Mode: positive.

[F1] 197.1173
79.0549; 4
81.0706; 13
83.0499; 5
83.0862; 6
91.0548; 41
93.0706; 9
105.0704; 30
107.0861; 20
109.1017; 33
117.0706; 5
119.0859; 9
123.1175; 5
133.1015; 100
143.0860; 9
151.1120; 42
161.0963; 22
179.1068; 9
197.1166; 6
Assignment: Composition C11H17O3+; not identified further. Confidence 1.00. tR 262 s.
Candidates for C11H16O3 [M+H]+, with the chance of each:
  Loliolide, CC1(C)CC(O)CC2(C)OC(=O)C=C12 (27%)
  1-oxacyclododec-9-ene-2,12-dione, O=C1CC=CCCCCCCC(=O)O1 (4%)
  none of these (69%)
Peak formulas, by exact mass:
  79.0549 C6H7+
  81.0706 C6H9+
  83.0499 C5H7O+
  83.0862 C6H11+
  91.0548 C7H7+
  93.0706 C7H9+
  105.0704 C8H9+ loss of C3H8O3
  107.0861 C8H11+ loss of C3H6O3
  109.1017 C8H13+ loss of C3H4O3
  117.0706 C9H9+ loss of C2H8O3
  119.0859 C9H11+ loss of C2H6O3
  123.1175 C9H15+ loss of C2H2O3
  133.1015 C10H13+ loss of CH2O2 + H2O
  143.0860 C11H11+ loss of 3 H2O
  151.1120 C10H15O+ loss of CH2O2
  161.0963 C11H13O+ loss of 2 H2O
  179.1068 C11H15O2+ loss of H2O
  197.1166 precursor

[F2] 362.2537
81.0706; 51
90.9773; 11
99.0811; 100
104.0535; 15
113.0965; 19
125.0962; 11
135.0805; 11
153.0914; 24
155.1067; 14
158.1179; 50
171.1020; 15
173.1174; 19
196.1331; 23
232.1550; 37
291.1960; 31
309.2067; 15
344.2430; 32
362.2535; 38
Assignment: C18H36NO6+ fits the precursor and fragments; [M+H]+ of C18H35NO6. Structure not assigned. tR 262 s.
Peak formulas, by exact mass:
  81.0706 C6H9+
  99.0811 C6H11O+
  113.0965 C7H13O+
  125.0962 C8H13O+
  135.0805 C9H11O+
  153.0914 C9H13O2+
  155.1067 C9H15O2+
  158.1179 C8H16NO2+
  171.1020 C9H15O3+
  173.1174 C9H17O3+
  196.1331 C11H18NO2+
  232.1550 C11H22NO4+
  291.1960 C18H27O3+ loss of H9NO3
  309.2067 C18H29O4+ loss of 2 H2O + NH3
  344.2430 C18H34NO5+ loss of H2O
  362.2535 precursor

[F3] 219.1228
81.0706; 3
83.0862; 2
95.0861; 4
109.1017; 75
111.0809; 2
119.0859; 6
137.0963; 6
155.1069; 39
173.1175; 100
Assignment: Likely formula C10H18O5 ([M+H]+, ion C10H19O5+). Confidence 0.99. tR 263 s.
Candidates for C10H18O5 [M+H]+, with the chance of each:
  2-Hydroxydecanedioic acid, O=C(O)CCCCCCCC(O)C(=O)O (44%)
  none of these (56%)
Peak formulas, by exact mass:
  95.0861 C7H11+
  109.1017 C8H13+
  119.0859 C9H11+
  137.0963 C9H13O+ loss of CH6O4
  155.1069 C9H15O2+ loss of CH2O2 + H2O
  173.1175 C9H17O3+ loss of CH2O2

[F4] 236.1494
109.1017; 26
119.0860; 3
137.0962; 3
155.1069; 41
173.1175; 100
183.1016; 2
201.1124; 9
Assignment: Composition C10H22NO5+; not identified further. Confidence 1.00. tR 264 s.
Peak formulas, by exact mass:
  109.1017 C8H13+
  155.1069 C9H15O2+ loss of CH7NO3
  173.1175 C9H17O3+ loss of CH5NO2
  201.1124 C10H17O4+ loss of H2O + NH3

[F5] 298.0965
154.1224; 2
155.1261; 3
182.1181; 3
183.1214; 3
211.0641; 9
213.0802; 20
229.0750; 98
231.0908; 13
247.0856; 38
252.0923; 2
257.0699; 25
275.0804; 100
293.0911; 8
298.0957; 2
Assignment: No confident match or formula. tR 264 s.

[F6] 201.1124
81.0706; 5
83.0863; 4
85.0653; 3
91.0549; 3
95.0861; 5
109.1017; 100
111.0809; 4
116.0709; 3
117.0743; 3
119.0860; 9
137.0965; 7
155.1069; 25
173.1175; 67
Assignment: Composition C10H17O4+; not identified further. May be an in-source fragment. Confidence 1.00. tR 264 s.
Peak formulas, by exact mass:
  81.0706 C6H9+
  83.0863 C6H11+
  95.0861 C7H11+
  109.1017 C8H13+ loss of C2H4O4
  119.0860 C9H11+ loss of CH6O4
  137.0965 C9H13O+ loss of CH2O2 + H2O
  155.1069 C9H15O2+ loss of CH2O2
  173.1175 C9H17O3+ loss of CO

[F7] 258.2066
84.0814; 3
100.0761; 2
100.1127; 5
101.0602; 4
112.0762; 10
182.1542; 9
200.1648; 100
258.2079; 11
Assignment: Likely formula C14H27NO3 ([M+H]+, ion C14H28NO3+). Confidence 0.98. tR 265 s.
Peak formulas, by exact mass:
  100.1127 C6H14N+
  112.0762 C6H10NO+
  182.1542 C11H20NO+ loss of C3H8O2
  200.1648 C11H22NO2+ loss of C3H6O
  258.2079 precursor

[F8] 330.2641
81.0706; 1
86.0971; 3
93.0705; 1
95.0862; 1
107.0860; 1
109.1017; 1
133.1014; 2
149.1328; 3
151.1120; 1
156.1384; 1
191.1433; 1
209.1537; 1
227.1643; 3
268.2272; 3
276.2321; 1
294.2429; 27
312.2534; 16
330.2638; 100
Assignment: Likely formula C18H35NO4 ([M+H]+, ion C18H36NO4+). Confidence 0.80. tR 265 s.
Peak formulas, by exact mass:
  81.0706 C6H9+
  86.0971 C5H12N+
  133.1014 C10H13+
  149.1328 C11H17+
  151.1120 C10H15O+
  156.1384 C9H18NO+
  227.1643 C13H23O3+
  268.2272 C16H30NO2+ loss of C2H6O2
  276.2321 C18H30NO+ loss of 3 H2O
  294.2429 C18H32NO2+ loss of 2 H2O
  312.2534 C18H34NO3+ loss of H2O
  330.2638 precursor

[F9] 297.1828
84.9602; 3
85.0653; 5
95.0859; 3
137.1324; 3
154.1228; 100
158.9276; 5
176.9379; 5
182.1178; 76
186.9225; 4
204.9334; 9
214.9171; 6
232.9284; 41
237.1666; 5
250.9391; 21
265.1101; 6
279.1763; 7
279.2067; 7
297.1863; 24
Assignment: Likely formula C15H24N2O4 ([M+H]+, ion C15H25N2O4+). Confidence 0.96. tR 266 s.
Peak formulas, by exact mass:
  85.0653 C5H9O+
  154.1228 C9H16NO+
  182.1178 C10H16NO2+

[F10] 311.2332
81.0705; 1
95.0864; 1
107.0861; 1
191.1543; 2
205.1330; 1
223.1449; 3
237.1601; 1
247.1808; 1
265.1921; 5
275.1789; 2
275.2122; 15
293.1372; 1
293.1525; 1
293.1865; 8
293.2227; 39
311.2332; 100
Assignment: Composition C17H31N2O3+; not identified further. Confidence 0.99. tR 267 s.
Peak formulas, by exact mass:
  191.1543 C12H19N2+
  223.1449 C12H19N2O2+ loss of C5H12O
  265.1921 C15H25N2O2+ loss of C2H6O
  275.2122 C17H27N2O+ loss of 2 H2O
  293.2227 C17H29N2O2+ loss of H2O
  311.2332 precursor

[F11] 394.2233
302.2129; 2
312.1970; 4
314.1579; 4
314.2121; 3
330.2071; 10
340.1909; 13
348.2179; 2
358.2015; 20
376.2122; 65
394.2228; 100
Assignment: Best ion formula, uncertain: C21H32NO6+. Confidence 0.70. tR 268 s.
Peak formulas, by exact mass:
  312.1970 C20H26NO2+ loss of CH6O4
  314.2121 C20H28NO2+ loss of CH4O4
  330.2071 C20H28NO3+ loss of CH2O2 + H2O
  340.1909 C21H26NO3+ loss of 3 H2O
  358.2015 C21H28NO4+ loss of 2 H2O
  376.2122 C21H30NO5+ loss of H2O
  394.2228 precursor

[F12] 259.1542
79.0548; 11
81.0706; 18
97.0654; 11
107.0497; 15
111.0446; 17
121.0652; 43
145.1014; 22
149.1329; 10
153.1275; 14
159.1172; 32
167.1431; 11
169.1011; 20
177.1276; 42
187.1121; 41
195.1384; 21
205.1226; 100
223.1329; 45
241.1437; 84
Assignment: Likely formula C13H22O5 ([M+H]+, ion C13H23O5+). Confidence 0.98. tR 268 s.
Candidates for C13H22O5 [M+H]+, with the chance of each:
  O=C(O)CCCCCCCCC(=O)CCC(=O)O (in silico) (12%)
  7-oxotridecanedioic acid, O=C(O)CCCCCC(=O)CCCCCC(=O)O (4%)
  none of these (84%)
Peak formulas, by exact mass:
  79.0548 C6H7+
  81.0706 C6H9+
  97.0654 C6H9O+
  107.0497 C7H7O+
  111.0446 C6H7O2+
  121.0652 C8H9O+
  145.1014 C11H13+
  149.1329 C11H17+
  153.1275 C10H17O+
  159.1172 C12H15+
  167.1431 C11H19O+ loss of C2H4O4
  169.1011 C13H13+ loss of H10O5
  177.1276 C12H17O+ loss of CH6O4
  187.1121 C13H15O+ loss of H8O4
  195.1384 C12H19O2+ loss of CH2O2 + H2O
  205.1226 C13H17O2+ loss of 3 H2O
  223.1329 C13H19O3+ loss of 2 H2O
  241.1437 C13H21O4+ loss of H2O

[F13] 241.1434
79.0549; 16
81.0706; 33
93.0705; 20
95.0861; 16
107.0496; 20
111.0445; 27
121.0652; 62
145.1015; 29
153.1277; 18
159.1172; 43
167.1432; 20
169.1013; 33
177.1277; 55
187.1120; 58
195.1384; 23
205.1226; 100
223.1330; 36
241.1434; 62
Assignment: Composition C13H21O4+; not identified further. Confidence 1.00. Possibly an in-source product of F12. tR 268 s.
Peak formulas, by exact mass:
  79.0549 C6H7+
  81.0706 C6H9+
  93.0705 C7H9+
  95.0861 C7H11+
  107.0496 C7H7O+
  111.0445 C6H7O2+
  121.0652 C8H9O+
  145.1015 C11H13+ loss of C2H8O4
  153.1277 C10H17O+ loss of C3H4O3
  159.1172 C12H15+ loss of CH6O4
  167.1432 C11H19O+ loss of C2H2O3
  169.1013 C13H13+ loss of H8O4
  177.1277 C12H17O+ loss of CH2O2 + H2O
  187.1120 C13H15O+ loss of 3 H2O
  195.1384 C12H19O2+ loss of CH2O2
  205.1226 C13H17O2+ loss of 2 H2O
  223.1330 C13H19O3+ loss of H2O
  241.1434 precursor

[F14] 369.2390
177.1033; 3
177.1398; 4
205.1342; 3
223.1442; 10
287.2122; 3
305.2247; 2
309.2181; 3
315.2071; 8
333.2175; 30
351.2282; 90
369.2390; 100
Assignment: Likely formula C19H32N2O5 ([M+H]+, ion C19H33N2O5+). Confidence 0.85. tR 276 s.
Candidates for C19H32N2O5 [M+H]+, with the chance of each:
  O=C(O)CCCCCCC1C(=O)NC(=O)N1CCC(O)C1CCCCC1 (38%)
  none of these (62%)
Peak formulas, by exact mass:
  177.1398 C11H17N2+
  223.1442 C12H19N2O2+
  315.2071 C19H27N2O2+ loss of 3 H2O
  333.2175 C19H29N2O3+ loss of 2 H2O
  351.2282 C19H31N2O4+ loss of H2O
  369.2390 precursor

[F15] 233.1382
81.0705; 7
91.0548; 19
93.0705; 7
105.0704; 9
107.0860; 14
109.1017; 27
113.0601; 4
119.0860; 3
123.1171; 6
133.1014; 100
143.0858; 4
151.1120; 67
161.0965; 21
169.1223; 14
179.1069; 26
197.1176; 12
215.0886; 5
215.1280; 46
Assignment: Likely formula C11H20O5 ([M+H]+, ion C11H21O5+). Class: Hydroxy acids and derivatives. Confidence 1.00. tR 284 s.
Candidates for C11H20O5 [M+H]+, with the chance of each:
  3-hydroxyundecanedioic acid, O=C(O)CCCCCCCC(O)CC(=O)O (45%)
  none of these (55%)
Peak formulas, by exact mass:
  81.0705 C6H9+
  91.0548 C7H7+
  93.0705 C7H9+
  105.0704 C8H9+
  107.0860 C8H11+
  109.1017 C8H13+
  113.0601 C6H9O2+
  123.1171 C9H15+
  133.1014 C10H13+
  151.1120 C10H15O+ loss of CH6O4
  161.0965 C11H13O+ loss of H8O4
  169.1223 C10H17O2+ loss of CH2O2 + H2O
  179.1069 C11H15O2+ loss of 3 H2O
  197.1176 C11H17O3+ loss of 2 H2O
  215.1280 C11H19O4+ loss of H2O

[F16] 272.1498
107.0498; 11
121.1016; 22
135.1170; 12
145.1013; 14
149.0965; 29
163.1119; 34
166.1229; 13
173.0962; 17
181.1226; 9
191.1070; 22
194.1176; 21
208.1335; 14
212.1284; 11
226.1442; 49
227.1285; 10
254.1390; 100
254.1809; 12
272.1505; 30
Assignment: Composition C13H22NO5+; not identified further. Confidence 0.97. tR 284 s.
Peak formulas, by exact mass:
  107.0498 C7H7O+
  121.1016 C9H13+
  135.1170 C10H15+
  145.1013 C11H13+
  149.0965 C10H13O+
  163.1119 C11H15O+
  166.1229 C10H16NO+
  173.0962 C12H13O+ loss of CH9NO4
  181.1226 C11H17O2+ loss of C2H5NO3
  191.1070 C12H15O2+ loss of CH7NO3
  194.1176 C11H16NO2+ loss of C2H6O3
  208.1335 C12H18NO2+ loss of CH2O2 + H2O
  212.1284 C11H18NO3+ loss of C2H4O2
  226.1442 C12H20NO3+ loss of CH2O2
  227.1285 C12H19O4+ loss of CH3NO
  254.1390 C13H20NO4+ loss of H2O
  272.1505 precursor

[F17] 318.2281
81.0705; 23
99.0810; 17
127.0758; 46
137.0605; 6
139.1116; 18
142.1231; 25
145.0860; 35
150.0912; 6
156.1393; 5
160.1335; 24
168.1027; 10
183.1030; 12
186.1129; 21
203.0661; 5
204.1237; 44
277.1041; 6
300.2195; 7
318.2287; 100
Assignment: Formula C16H31NO5 ([M+H]+), rings plus double bonds: 2. No structure assigned. tR 286 s.
Peak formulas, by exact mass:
  81.0705 C6H9+
  99.0810 C6H11O+
  127.0758 C7H11O2+
  137.0605 C8H9O2+
  139.1116 C9H15O+
  142.1231 C8H16NO+
  145.0860 C7H13O3+
  150.0912 C9H12NO+
  156.1393 C9H18NO+
  160.1335 C8H18NO2+
  168.1027 C9H14NO2+
  186.1129 C9H16NO3+
  204.1237 C9H18NO4+
  300.2195 C16H30NO4+ loss of H2O
  318.2287 precursor

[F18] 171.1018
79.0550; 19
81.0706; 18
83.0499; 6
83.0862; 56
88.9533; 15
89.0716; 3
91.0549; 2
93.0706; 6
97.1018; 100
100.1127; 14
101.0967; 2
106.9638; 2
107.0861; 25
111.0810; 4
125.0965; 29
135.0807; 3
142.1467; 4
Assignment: Composition C9H15O3+; not identified further. Confidence 1.00. tR 288 s.
Peak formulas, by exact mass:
  79.0550 C6H7+ loss of C3H8O3
  81.0706 C6H9+ loss of C3H6O3
  83.0499 C5H7O+ loss of C4H8O2
  83.0862 C6H11+ loss of C3H4O3
  93.0706 C7H9+ loss of C2H6O3
  97.1018 C7H13+ loss of C2H2O3
  107.0861 C8H11+ loss of CH2O2 + H2O
  125.0965 C8H13O+ loss of CH2O2

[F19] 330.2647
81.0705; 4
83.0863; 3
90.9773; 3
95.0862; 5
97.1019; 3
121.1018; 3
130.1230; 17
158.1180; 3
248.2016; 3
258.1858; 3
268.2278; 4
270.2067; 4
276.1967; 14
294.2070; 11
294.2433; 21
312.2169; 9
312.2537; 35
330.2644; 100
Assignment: Composition C18H36NO4+; not identified further. Confidence 0.99. tR 289 s.
Peak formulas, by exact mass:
  81.0705 C6H9+
  83.0863 C6H11+
  95.0862 C7H11+
  97.1019 C7H13+
  121.1018 C9H13+
  130.1230 C7H16NO+
  158.1180 C8H16NO2+
  248.2016 C16H26NO+ loss of C2H10O3
  268.2278 C16H30NO2+ loss of C2H6O2
  270.2067 C15H28NO3+ loss of C3H8O
  294.2433 C18H32NO2+ loss of 2 H2O
  312.2537 C18H34NO3+ loss of H2O
  330.2644 precursor

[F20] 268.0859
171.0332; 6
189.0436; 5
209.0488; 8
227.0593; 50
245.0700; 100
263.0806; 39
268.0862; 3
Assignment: No confident match or formula. tR 291 s.

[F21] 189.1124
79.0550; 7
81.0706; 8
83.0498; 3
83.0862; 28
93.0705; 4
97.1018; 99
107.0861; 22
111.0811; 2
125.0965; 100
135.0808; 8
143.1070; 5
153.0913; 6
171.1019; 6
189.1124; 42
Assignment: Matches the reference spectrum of Azelaic acid. Formula C9H16O4, ion [M+H]+, structure O=C(O)CCCCCCCC(=O)O. Compound class: Fatty Acyls. tR 291 s.
Peak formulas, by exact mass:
  79.0550 C6H7+
  81.0706 C6H9+
  83.0498 C5H7O+
  83.0862 C6H11+
  93.0705 C7H9+ loss of C2H8O4
  97.1018 C7H13+ loss of C2H4O4
  107.0861 C8H11+ loss of CH6O4
  111.0811 C7H11O+ loss of C2H6O3
  125.0965 C8H13O+ loss of CH2O2 + H2O
  135.0808 C9H11O+ loss of 3 H2O
  143.1070 C8H15O2+ loss of CH2O2
  153.0913 C9H13O2+ loss of 2 H2O
  171.1019 C9H15O3+ loss of H2O
  189.1124 precursor

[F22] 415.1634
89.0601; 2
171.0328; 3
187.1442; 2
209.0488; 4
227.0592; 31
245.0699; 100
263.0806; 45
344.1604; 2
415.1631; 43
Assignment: No confident match or formula. tR 291 s.

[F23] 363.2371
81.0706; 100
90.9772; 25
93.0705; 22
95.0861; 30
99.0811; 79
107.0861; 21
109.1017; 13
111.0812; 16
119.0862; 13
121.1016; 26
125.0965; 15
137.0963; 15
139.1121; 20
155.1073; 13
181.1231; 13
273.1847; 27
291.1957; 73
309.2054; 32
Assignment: Likely formula C18H34O7 ([M+H]+, ion C18H35O7+). Confidence 0.96. tR 292 s.
Peak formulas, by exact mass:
  81.0706 C6H9+
  93.0705 C7H9+
  95.0861 C7H11+
  99.0811 C6H11O+
  107.0861 C8H11+
  109.1017 C8H13+
  111.0812 C7H11O+
  119.0862 C9H11+
  121.1016 C9H13+
  125.0965 C8H13O+
  137.0963 C9H13O+
  139.1121 C9H15O+
  155.1073 C9H15O2+
  181.1231 C11H17O2+
  273.1847 C18H25O2+ loss of H10O5
  291.1957 C18H27O3+ loss of H8O4

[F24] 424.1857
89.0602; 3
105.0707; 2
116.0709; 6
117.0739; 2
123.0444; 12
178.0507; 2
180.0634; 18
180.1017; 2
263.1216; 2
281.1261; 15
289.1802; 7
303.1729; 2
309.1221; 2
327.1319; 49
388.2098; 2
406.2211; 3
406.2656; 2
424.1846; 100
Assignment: Likely formula C21H27N3O5 ([M+Na]+, ion C21H27N3NaO5+). Confidence 0.93. tR 292 s.
Candidates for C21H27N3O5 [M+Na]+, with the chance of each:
  CC(=O)N1CCCC1C(=O)NC(Cc1ccccc1)C(=O)N1CCCC1C(=O)O (in silico) (21%)
  none of these (79%)
Peak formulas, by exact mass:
  116.0709 C5H10NO2+
  123.0444 C7H7O2+
  178.0507 C9H8NO3+
  180.0634 C7H11NNaO3+
  281.1261 C15H18N2NaO2+
  289.1802 C18H25O3+
  309.1221 C16H18N2NaO3+
  327.1319 C16H20N2NaO4+ loss of C5H7NO
  424.1846 precursor

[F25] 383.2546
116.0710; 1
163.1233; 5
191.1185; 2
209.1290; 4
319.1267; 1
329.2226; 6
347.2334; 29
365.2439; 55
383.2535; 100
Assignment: Likely formula C20H34N2O5 ([M+H]+, ion C20H35N2O5+). Confidence 0.91. tR 293 s.
Candidates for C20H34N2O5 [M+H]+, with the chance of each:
  CCCCCC(O)c1c(C=CC(O)C(O)CCCC(=O)OC)nc(C)n1C (18%)
  CC1(C(O)CCN2C(=O)NC(=O)C2CCCCCCC(=O)O)CCCCC1 (6%)
  CC1(CCCCCCC(=O)O)C(=O)NC(=O)N1CCC(O)C1CCCCC1 (6%)
  CC1CCC(C(O)CCn2c(CCCCCCC(=O)O)c(O)[nH]c2=O)CC1 (4%)
  none of these (66%)
Peak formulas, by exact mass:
  163.1233 C10H15N2+
  191.1185 C11H15N2O+
  209.1290 C11H17N2O2+
  329.2226 C20H29N2O2+ loss of 3 H2O
  347.2334 C20H31N2O3+ loss of 2 H2O
  365.2439 C20H33N2O4+ loss of H2O
  383.2535 precursor

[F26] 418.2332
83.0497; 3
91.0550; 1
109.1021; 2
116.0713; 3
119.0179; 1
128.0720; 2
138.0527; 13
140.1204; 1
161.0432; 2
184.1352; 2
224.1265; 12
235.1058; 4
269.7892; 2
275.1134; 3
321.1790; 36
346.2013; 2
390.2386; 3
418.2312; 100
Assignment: Likely formula C20H33N3O5 ([M+Na]+, ion C20H33N3NaO5+). Class: Polypeptides. Confidence 0.94. tR 294 s.
Candidates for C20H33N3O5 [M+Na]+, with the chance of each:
  CCCC(=O)NC(C(=O)N1CCCC1C(=O)N1CCCC1C(=O)O)C(C)CC (in silico) (14%)
  CCC(C)C(=O)NC(C(=O)N1CCCC1C(=O)N1CCCC1C(=O)O)C(C)C (in silico) (4%)
  CCC(C)C(NC(=O)C(C)C)C(=O)N1CCCC1C(=O)N1CCCC1C(=O)O (in silico) (3%)
  none of these (79%)
Peak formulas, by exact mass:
  83.0497 C5H7O+
  91.0550 C7H7+
  109.1021 C8H13+
  116.0713 C5H10NO2+
  128.0720 C6H10NO2+
  138.0527 C5H9NNaO2+
  161.0432 C4H10NaO5+
  224.1265 C10H19NNaO3+
  235.1058 C10H16N2NaO3+
  321.1790 C15H26N2NaO4+ loss of C5H7NO
  390.2386 C19H33N3NaO4+ loss of CO
  418.2312 precursor

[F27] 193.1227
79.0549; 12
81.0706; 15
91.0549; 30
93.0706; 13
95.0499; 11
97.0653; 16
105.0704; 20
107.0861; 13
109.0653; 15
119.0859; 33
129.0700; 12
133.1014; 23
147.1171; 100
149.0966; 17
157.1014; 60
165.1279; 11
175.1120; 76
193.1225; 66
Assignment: Composition C12H17O2+; not identified further. May be an in-source fragment. Confidence 1.00. tR 297 s.
Peak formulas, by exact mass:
  79.0549 C6H7+
  81.0706 C6H9+
  91.0549 C7H7+
  93.0706 C7H9+
  95.0499 C6H7O+ loss of C6H10O
  97.0653 C6H9O+ loss of C6H8O
  105.0704 C8H9+ loss of C4H8O2
  107.0861 C8H11+ loss of C4H6O2
  109.0653 C7H9O+ loss of C5H8O
  119.0859 C9H11+ loss of C3H6O2
  129.0700 C10H9+ loss of C2H8O2
  133.1014 C10H13+ loss of C2H4O2
  147.1171 C11H15+ loss of CH2O2
  149.0966 C10H13O+ loss of C2H4O
  157.1014 C12H13+ loss of 2 H2O
  165.1279 C11H17O+ loss of CO
  175.1120 C12H15O+ loss of H2O
  193.1225 precursor

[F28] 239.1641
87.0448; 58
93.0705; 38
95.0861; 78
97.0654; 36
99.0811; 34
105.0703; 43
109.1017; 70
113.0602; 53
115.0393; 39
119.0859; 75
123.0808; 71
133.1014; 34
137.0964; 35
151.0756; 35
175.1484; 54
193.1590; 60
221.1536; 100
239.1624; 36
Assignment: Level 3: related to the [M+H-H2O]+ ion of 5-hydroxyculmorin, CC1(C)C(O)CCC2(C)C3C(O)CC2(C)C(O)C31, with +O -CH2 (+1.9793 Da). (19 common, 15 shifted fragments) Ion formula C14H23O3+. The formula is firmer than the structure. tR 299 s.
Peak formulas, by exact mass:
  87.0448 C4H7O2+
  93.0705 C7H9+
  95.0861 C7H11+
  97.0654 C6H9O+
  99.0811 C6H11O+
  105.0703 C8H9+
  109.1017 C8H13+
  113.0602 C6H9O2+
  119.0859 C9H11+
  123.0808 C8H11O+
  133.1014 C10H13+
  137.0964 C9H13O+
  151.0756 C9H11O2+ loss of C5H12O
  175.1484 C13H19+ loss of CH2O2 + H2O
  193.1590 C13H21O+ loss of CH2O2
  221.1536 C14H21O2+ loss of H2O
  239.1624 precursor

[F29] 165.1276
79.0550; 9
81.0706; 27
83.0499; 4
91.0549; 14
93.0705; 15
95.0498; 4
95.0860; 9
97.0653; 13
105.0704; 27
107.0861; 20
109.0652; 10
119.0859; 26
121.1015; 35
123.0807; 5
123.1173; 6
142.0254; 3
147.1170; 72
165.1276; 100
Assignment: Composition C11H17O+; not identified further. Class: Organooxygen compounds. May be an in-source fragment. Confidence 1.00. tR 300 s.
Peak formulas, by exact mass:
  79.0550 C6H7+ loss of C5H10O
  81.0706 C6H9+ loss of C5H8O
  83.0499 C5H7O+ loss of C6H10
  91.0549 C7H7+ loss of C4H10O
  93.0705 C7H9+ loss of C4H8O
  95.0498 C6H7O+ loss of C5H10
  95.0860 C7H11+ loss of C4H6O
  97.0653 C6H9O+ loss of C5H8
  105.0704 C8H9+ loss of C3H8O
  107.0861 C8H11+ loss of C3H6O
  109.0652 C7H9O+ loss of C4H8
  119.0859 C9H11+ loss of C2H6O
  121.1015 C9H13+ loss of C2H4O
  123.0807 C8H11O+ loss of C3H6
  123.1173 C9H15+ loss of C2H2O
  147.1170 C11H15+ loss of H2O
  165.1276 precursor

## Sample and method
Organism or sample type: Mus musculus
Instrument: Q Exactive
Material: feces
Method: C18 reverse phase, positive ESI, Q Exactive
Extract: methanol-water (4:1)
Health: healthy
Data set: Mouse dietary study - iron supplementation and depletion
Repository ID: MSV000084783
